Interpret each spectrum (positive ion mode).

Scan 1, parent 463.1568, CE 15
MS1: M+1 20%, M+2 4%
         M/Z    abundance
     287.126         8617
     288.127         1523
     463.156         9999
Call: Ion C21H28NaO10+, likely [M+Na]+ of C21H28O10; structure open. tR 5.6 min.
Candidates for C21H28O10 [M+Na]+, with the chance of each: gamma-CEHC glucuronide, Cc1c(OC2OC(C(=O)O)C(O)C(O)C2O)cc2c(c1C)OC(C)(CCC(=O)O)CC2: 0.44 | none of these: 0.56
Assigned peaks: 287.126 = C15H20NaO4+ | 463.156 = precursor

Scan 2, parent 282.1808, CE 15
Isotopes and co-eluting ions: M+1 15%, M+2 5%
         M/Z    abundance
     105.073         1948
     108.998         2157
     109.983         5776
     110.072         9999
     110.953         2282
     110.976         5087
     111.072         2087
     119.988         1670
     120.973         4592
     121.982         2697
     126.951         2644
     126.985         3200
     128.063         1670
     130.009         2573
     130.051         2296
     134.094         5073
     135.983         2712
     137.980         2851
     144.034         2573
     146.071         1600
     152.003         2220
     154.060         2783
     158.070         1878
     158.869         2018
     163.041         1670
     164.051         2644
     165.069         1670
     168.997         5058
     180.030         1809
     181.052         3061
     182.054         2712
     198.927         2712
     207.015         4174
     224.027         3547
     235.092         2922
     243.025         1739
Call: No annotation. tR 4.2 min.

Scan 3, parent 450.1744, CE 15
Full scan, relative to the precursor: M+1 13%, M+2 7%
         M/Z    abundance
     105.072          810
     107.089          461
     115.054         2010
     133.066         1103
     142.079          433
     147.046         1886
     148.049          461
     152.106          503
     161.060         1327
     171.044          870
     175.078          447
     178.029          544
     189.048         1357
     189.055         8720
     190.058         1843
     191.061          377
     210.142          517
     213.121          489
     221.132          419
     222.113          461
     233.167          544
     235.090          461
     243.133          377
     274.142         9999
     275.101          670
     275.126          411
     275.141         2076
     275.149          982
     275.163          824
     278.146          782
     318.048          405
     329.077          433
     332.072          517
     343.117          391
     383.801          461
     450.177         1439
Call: Ion C22H28NO9+, likely [M+H]+ of C22H27NO9; structure open. Likely class: Organooxygen compounds. tR 5.3 min.
Candidates for C22H27NO9 [M+H]+, with the chance of each: O=C(O)C1OC(Oc2cc(C=CC=CC(=O)N3CCCCC3)ccc2O)C(O)C(O)C1O: 0.17 | O=C(O)C1OC(Oc2ccc(C=CC=CC(=O)N3CCCCC3)cc2O)C(O)C(O)C1O (in silico): 0.06 | none of these: 0.77
Assigned peaks: 115.054 = C9H7+ | 133.066 = C9H9O+ | 152.106 = C9H14NO+ | 161.060 = C10H9O2+ | 171.044 = C11H7O2+ | 189.055 = C11H9O3+ | 221.132 = C17H17+ | 222.113 = C12H16NO3+ | 274.142 = C16H20NO3+ | 275.163 = C17H23O3+ | 450.177 = precursor

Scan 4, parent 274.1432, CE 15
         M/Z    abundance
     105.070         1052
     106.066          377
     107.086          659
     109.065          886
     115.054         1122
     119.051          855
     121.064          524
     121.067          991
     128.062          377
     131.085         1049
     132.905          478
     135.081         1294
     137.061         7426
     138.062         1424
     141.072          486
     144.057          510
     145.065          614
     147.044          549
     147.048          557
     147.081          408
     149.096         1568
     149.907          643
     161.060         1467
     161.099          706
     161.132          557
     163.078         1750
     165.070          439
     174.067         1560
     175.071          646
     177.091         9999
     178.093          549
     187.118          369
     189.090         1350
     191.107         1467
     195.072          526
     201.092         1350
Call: Ion formula C16H20NO3+; adduct and structure open. tR 6.6 min.
Assigned peaks: 105.070 = C8H9+ | 107.086 = C8H11+ | 109.065 = C7H9O+ | 115.054 = C9H7+ | 121.064 = C8H9O+ | 131.085 = C10H11+ | 135.081 = C9H11O+ | 137.061 = C8H9O2+ | 145.065 = C10H9O+ | 147.044 = C9H7O2+ | 147.081 = C10H11O+ | 149.096 = C10H13O+ | 161.060 = C10H9O2+ | 161.132 = C12H17+ | 165.070 = C13H9+ | 177.091 = C11H13O2+ | 189.090 = C12H13O2+ | 191.107 = C12H15O2+ | 201.092 = C13H13O2+

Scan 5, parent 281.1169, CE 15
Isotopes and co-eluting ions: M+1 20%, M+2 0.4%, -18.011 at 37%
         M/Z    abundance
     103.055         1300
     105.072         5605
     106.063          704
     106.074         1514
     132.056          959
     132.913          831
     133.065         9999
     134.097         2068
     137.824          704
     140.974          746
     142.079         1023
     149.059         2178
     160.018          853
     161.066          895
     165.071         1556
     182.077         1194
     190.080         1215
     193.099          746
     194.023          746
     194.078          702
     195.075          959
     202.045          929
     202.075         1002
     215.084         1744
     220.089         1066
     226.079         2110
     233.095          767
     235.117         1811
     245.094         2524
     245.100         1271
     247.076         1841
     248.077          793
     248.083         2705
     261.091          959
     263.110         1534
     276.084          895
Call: Ion formula C18H17O3+; adduct and structure open. tR 5.5 min.
Candidates for C18H18O4 [M+H-H2O]+, with the chance of each: Enterolactone, O=C1OCC(Cc2cccc(O)c2)C1Cc1cccc(O)c1: 0.25 | none of these: 0.75
Assigned peaks: 103.055 = C8H7+ | 133.065 = C9H9O+ | 149.059 = C9H9O2+ | 165.071 = C13H9+ | 215.084 = C17H11+ | 233.095 = C17H13O+ | 247.076 = C17H11O2+

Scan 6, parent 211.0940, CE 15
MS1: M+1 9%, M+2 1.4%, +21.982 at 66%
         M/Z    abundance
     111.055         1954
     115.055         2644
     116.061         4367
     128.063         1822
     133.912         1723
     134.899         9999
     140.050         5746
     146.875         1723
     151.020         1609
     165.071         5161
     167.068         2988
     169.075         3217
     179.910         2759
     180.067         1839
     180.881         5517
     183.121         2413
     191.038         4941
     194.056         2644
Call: No annotation. tR 4.2 min.

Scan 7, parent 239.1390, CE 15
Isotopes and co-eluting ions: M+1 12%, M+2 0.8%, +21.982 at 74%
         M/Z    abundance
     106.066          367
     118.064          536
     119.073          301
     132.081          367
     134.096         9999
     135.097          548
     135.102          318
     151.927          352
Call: Ion C12H19N2O3+, likely [M+H]+ of C12H18N2O3; structure open. tR 4.3 min.
Candidates for C12H18N2O3 [M+H]+, with the chance of each: CC(=O)NC(CCCCn1cccc1)C(=O)O (in silico): 0.21 | none of these: 0.79
Assigned peaks: 118.064 = C8H8N+ | 134.096 = C9H12N+

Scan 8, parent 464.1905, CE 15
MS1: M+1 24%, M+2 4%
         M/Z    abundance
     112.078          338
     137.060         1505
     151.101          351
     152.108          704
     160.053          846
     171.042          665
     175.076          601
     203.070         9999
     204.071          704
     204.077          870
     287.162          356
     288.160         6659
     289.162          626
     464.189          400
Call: Ion C23H30NO9+, likely [M+H]+ of C23H29NO9; structure open. Likely class: Organooxygen compounds. tR 6.0 min.
Candidates for C23H29NO9 [M+H]+, with the chance of each: COc1cc(C=CC=CC(=O)N2CCCCC2)ccc1OC1OC(C(=O)O)C(O)C(O)C1O (in silico): 0.21 | COc1ccc(C=CC=CC(=O)N2CCCCC2)cc1OC1OC(C(=O)O)C(O)C(O)C1O (in silico): 0.03 | none of these: 0.76
Assigned peaks: 137.060 = C8H9O2+ | 152.108 = C9H14NO+ | 175.076 = C11H11O2+ | 203.070 = C12H11O3+ | 288.160 = C17H22NO3+ | 464.189 = precursor

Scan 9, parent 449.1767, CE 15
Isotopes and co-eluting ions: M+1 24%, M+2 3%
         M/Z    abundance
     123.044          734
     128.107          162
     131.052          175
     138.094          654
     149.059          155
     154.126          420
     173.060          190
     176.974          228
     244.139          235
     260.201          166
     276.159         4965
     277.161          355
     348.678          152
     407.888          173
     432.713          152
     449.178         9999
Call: No annotation. tR 5.0 min.

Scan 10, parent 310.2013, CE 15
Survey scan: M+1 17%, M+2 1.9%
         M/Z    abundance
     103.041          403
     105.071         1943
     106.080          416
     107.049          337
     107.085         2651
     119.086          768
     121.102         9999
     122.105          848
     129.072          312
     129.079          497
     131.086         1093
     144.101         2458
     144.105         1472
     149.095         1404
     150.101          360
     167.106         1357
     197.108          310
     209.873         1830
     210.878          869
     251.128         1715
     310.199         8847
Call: Ion formula C17H28NO4+; adduct and structure open. Likely class: Fatty Acyls. tR 5.9 min.
Assigned peaks: 105.071 = C8H9+ | 107.085 = C8H11+ | 119.086 = C9H11+ | 121.102 = C9H13+ | 131.086 = C10H11+ | 144.101 = C7H14NO2+ | 149.095 = C10H13O+ | 167.106 = C10H15O2+ | 251.128 = C14H19O4+ | 310.199 = precursor

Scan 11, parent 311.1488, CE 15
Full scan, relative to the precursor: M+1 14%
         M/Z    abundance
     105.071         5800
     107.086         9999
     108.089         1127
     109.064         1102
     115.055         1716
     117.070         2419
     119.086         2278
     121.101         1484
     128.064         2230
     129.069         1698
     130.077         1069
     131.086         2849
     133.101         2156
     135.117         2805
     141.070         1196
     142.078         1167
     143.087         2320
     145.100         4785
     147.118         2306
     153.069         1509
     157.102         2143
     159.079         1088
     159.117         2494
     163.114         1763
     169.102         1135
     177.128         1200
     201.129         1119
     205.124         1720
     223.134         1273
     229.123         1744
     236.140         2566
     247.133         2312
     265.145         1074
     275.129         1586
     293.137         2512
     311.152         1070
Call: Ion C16H23O6+, likely [M+H]+ of C16H22O6; structure open. tR 4.5 min.
Assigned peaks: 105.071 = C8H9+ | 107.086 = C8H11+ | 109.064 = C7H9O+ | 115.055 = C9H7+ | 117.070 = C9H9+ | 119.086 = C9H11+ | 121.101 = C9H13+ | 129.069 = C10H9+ | 131.086 = C10H11+ | 133.101 = C10H13+ | 135.117 = C10H15+ | 141.070 = C11H9+ | 143.087 = C11H11+ | 145.100 = C11H13+ | 147.118 = C11H15+ | 153.069 = C12H9+ | 157.102 = C12H13+ | 159.079 = C11H11O+ | 159.117 = C12H15+ | 169.102 = C13H13+ | 177.128 = C12H17O+ | 201.129 = C14H17O+ | 205.124 = C13H17O2+ | 223.134 = C13H19O3+ | 229.123 = C15H17O2+ | 247.133 = C15H19O3+ | 265.145 = C15H21O4+ | 275.129 = C16H19O4+ | 293.137 = C16H21O5+ | 311.152 = precursor

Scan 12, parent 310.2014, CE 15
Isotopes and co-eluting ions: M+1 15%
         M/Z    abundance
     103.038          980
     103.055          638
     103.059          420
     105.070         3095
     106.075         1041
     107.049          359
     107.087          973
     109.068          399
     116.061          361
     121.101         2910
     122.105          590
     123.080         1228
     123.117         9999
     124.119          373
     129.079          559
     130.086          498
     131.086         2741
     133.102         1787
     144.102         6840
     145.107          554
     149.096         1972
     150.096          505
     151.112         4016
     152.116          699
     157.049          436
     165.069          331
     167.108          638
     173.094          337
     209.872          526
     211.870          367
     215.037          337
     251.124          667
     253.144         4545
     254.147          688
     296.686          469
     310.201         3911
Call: Ion formula C17H28NO4+; adduct and structure open. tR 6.3 min.
Assigned peaks: 103.038 = C4H7O3+ | 103.055 = C8H7+ | 105.070 = C8H9+ | 107.087 = C8H11+ | 121.101 = C9H13+ | 123.080 = C8H11O+ | 123.117 = C9H15+ | 130.086 = C6H12NO2+ | 131.086 = C10H11+ | 133.102 = C10H13+ | 144.102 = C7H14NO2+ | 149.096 = C10H13O+ | 151.112 = C10H15O+ | 157.049 = C7H9O4+ | 167.108 = C10H15O2+ | 253.144 = C14H21O4+ | 310.201 = precursor

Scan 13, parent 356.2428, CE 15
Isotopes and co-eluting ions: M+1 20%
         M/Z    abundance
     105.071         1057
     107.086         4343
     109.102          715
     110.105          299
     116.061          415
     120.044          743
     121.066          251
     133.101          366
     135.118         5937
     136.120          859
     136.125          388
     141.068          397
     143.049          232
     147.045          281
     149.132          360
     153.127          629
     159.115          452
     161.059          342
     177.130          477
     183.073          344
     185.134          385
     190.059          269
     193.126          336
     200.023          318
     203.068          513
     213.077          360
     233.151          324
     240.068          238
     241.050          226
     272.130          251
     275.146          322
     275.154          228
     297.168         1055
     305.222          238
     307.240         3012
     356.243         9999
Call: Ion formula C19H34NO5+; adduct and structure open. This ion alone may not settle the call. tR 6.6 min.
Assigned peaks: 107.086 = C8H11+ | 109.102 = C8H13+ | 120.044 = C7H6NO+ | 121.066 = C8H9O+ | 133.101 = C10H13+ | 135.118 = C10H15+ | 147.045 = C9H7O2+ | 149.132 = C11H17+ | 153.127 = C10H17O+ | 161.059 = C10H9O2+ | 185.134 = C14H17+ | 213.077 = C10H13O5+ | 297.168 = C16H25O5+ | 356.243 = precursor

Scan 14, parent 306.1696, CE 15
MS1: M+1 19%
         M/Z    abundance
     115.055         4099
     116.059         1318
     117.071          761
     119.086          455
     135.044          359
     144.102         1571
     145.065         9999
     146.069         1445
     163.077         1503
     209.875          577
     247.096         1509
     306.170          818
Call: Ion formula C17H24NO4+; adduct and structure open. tR 5.8 min.
Assigned peaks: 115.055 = C9H7+ | 117.071 = C9H9+ | 119.086 = C9H11+ | 144.102 = C7H14NO2+ | 145.065 = C10H9O+ | 163.077 = C10H11O2+ | 247.096 = C14H15O4+ | 306.170 = precursor

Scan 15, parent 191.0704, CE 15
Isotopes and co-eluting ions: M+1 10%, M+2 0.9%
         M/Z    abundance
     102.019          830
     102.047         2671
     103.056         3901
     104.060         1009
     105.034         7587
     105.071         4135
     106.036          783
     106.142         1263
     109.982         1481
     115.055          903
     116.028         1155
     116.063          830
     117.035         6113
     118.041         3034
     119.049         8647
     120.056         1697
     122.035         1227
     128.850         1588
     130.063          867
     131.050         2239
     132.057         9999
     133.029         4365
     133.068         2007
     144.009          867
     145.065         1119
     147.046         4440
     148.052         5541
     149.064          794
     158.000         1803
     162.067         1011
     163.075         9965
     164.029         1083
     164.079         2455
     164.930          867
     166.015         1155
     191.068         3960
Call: Ion formula C11H11O3+; adduct and structure open. tR 3.2 min.
Assigned peaks: 103.056 = C8H7+ | 105.034 = C7H5O+ | 105.071 = C8H9+ | 115.055 = C9H7+ | 117.035 = C8H5O+ | 119.049 = C8H7O+ | 131.050 = C9H7O+ | 133.029 = C8H5O2+ | 145.065 = C10H9O+ | 147.046 = C9H7O2+ | 163.075 = C10H11O2+

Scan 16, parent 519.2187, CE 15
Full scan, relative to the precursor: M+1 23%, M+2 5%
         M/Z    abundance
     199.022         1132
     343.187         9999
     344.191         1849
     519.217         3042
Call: Ion C25H36NaO10+, likely [M+Na]+ of C25H36O10; structure open. tR 6.0 min.
Assigned peaks: 199.022 = C6H8NaO6+ | 343.187 = C19H28NaO4+ | 519.217 = precursor

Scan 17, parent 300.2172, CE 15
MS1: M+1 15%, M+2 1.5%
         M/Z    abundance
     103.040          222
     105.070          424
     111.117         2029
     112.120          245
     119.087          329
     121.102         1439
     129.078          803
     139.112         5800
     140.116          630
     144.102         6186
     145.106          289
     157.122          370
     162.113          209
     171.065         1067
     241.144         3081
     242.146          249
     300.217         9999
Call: Ion formula C16H30NO4+; adduct and structure open. Likely class: Fatty Acyls. tR 6.2 min.
Assigned peaks: 105.070 = C8H9+ | 111.117 = C8H15+ | 121.102 = C9H13+ | 139.112 = C9H15O+ | 144.102 = C7H14NO2+ | 157.122 = C9H17O2+ | 171.065 = C8H11O4+ | 241.144 = C13H21O4+ | 300.217 = precursor

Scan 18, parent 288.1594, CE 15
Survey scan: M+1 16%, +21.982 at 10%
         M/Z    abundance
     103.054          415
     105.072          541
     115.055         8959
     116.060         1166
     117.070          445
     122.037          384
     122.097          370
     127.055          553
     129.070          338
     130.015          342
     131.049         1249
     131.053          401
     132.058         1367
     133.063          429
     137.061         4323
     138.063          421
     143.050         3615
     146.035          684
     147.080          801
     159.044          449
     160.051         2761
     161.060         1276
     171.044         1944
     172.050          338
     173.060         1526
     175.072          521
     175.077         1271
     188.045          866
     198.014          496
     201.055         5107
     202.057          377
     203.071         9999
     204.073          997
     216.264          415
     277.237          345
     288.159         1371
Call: Ion formula C17H22NO3+; adduct and structure open. Likely class: Phenols. tR 6.4 min.
Assigned peaks: 103.054 = C8H7+ | 115.055 = C9H7+ | 117.070 = C9H9+ | 127.055 = C10H7+ | 131.049 = C9H7O+ | 137.061 = C8H9O2+ | 143.050 = C10H7O+ | 147.080 = C10H11O+ | 159.044 = C10H7O2+ | 161.060 = C10H9O2+ | 171.044 = C11H7O2+ | 173.060 = C11H9O2+ | 175.077 = C11H11O2+ | 201.055 = C12H9O3+ | 203.071 = C12H11O3+ | 288.159 = precursor

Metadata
Mass spectrometer: Waters SYNAPT G2-S
